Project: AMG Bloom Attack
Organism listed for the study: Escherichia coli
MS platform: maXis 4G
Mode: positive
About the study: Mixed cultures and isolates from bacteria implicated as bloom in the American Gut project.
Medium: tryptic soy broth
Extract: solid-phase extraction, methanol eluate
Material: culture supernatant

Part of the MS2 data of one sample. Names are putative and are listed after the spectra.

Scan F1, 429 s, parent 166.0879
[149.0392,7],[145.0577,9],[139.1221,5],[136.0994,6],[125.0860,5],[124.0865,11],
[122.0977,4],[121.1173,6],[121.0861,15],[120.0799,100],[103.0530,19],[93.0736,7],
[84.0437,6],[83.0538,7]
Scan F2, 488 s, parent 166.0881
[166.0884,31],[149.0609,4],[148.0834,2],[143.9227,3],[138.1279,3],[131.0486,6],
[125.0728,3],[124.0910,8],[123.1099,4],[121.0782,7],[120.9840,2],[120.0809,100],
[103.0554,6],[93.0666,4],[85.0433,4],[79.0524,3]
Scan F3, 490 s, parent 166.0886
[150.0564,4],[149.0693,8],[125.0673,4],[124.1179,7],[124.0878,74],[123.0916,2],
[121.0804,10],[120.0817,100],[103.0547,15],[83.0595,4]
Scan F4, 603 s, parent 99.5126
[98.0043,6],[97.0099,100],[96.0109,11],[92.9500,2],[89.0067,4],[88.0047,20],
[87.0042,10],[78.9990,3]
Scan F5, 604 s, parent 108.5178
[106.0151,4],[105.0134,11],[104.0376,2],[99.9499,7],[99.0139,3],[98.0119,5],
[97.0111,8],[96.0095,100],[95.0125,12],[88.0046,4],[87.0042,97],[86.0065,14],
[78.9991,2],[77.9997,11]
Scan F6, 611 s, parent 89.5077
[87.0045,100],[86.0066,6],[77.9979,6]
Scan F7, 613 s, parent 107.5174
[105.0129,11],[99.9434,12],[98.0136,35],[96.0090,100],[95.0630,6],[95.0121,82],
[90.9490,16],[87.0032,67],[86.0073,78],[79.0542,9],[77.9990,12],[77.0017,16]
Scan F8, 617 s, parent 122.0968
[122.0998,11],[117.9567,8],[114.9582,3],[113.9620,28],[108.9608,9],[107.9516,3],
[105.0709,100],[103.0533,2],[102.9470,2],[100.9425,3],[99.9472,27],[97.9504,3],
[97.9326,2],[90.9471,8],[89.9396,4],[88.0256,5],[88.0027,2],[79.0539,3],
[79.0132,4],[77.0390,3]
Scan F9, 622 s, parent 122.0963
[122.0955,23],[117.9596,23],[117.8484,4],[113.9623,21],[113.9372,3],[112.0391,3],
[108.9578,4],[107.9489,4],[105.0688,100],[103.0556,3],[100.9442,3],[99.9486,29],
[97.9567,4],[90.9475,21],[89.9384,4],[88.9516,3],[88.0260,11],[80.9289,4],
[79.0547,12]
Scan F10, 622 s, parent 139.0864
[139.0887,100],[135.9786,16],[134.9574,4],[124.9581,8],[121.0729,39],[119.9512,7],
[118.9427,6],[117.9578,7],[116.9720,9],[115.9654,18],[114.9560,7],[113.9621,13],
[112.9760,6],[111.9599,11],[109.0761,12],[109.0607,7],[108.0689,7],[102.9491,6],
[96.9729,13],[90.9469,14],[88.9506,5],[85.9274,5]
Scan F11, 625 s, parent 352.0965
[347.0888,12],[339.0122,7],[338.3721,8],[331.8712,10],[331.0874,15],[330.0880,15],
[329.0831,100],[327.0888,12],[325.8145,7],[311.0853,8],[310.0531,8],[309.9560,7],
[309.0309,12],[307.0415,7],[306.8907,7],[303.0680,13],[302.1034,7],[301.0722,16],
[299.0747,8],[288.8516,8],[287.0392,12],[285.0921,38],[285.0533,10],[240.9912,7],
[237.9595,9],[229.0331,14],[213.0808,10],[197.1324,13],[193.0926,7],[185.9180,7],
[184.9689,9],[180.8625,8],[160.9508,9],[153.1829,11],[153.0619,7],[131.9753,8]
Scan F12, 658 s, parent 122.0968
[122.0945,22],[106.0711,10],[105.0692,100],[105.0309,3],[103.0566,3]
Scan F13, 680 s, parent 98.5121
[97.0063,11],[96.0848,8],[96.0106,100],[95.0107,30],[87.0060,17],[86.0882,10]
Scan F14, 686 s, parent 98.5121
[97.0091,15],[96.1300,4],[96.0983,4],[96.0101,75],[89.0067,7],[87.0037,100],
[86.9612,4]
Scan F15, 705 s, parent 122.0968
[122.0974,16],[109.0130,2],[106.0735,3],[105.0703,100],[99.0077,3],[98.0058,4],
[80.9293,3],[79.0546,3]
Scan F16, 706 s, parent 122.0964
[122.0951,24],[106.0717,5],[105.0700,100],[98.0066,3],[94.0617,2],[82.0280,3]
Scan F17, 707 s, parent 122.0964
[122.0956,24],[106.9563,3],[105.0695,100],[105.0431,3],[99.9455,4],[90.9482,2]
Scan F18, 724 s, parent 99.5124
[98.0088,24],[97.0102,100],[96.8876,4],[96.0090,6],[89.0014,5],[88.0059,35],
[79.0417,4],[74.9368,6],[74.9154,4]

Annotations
F1 (166.0879): Likely formula C9H11NO2 ([M+H]+, ion C9H12NO2+).
Peak assignments: 84.0437: C4H6NO+; 103.0530: C8H7+; 120.0799: C8H10N+
Possible structures (probability): Cinnamic acid, O=C(O)C=Cc1ccccc1 as [M+NH4]+, p=0.18; Phenylalanine, NC(Cc1ccccc1)C(=O)O as [M+H]+, p=0.05; something else, p=0.77
F2 (166.0881): [M+H]+, C9H11NO2, NC(Cc1ccccc1)C(=O)O, Phenylalanine [level 2] Regioisomers cannot be ruled out by MS2.
Peak assignments: 103.0554: C8H7+; 120.0809: C8H10N+; 131.0486: C9H7O+; 149.0609: C9H9O2+
F3 (166.0886): No confident match or formula.
F4 (99.5126): No annotation.
F5 (108.5178): No confident match or formula.
F6 (89.5077): No confident match or formula.
F7 (107.5174): Not annotated.
F8 (122.0968): Composition C8H12N+; not identified further. Class: Benzene and substituted derivatives. Confidence 0.98.
Peak assignments: 105.0709: C8H9+
F9 (122.0963): Composition C8H12N+; not identified further. Class: Benzene and substituted derivatives.
Peak assignments: 79.0547: C6H7+; 105.0688: C8H9+; 122.0955: C8H12N+ (precursor)
F10 (139.0864): No annotation.
F11 (352.0965): Not annotated.
F12 (122.0968): Composition C8H12N+; not identified further. Confidence 1.00.
Peak assignments: 105.0692: C8H9+
F13 (98.5121): No confident match or formula.
F14 (98.5121): No annotation.
F15 (122.0968): Composition C8H12N+; not identified further.
Peak assignments: 105.0703: C8H9+; 122.0974: C8H12N+ (precursor)
F16 (122.0964): Composition C8H12N+; not identified further. Class: Benzene and substituted derivatives. Confidence 1.00.
Peak assignments: 105.0700: C8H9+; 122.0951: C8H12N+ (precursor)
F17 (122.0964): Composition C8H12N+; not identified further. Confidence 0.99.
Peak assignments: 105.0695: C8H9+; 122.0956: C8H12N+ (precursor)
F18 (99.5124): Not annotated.
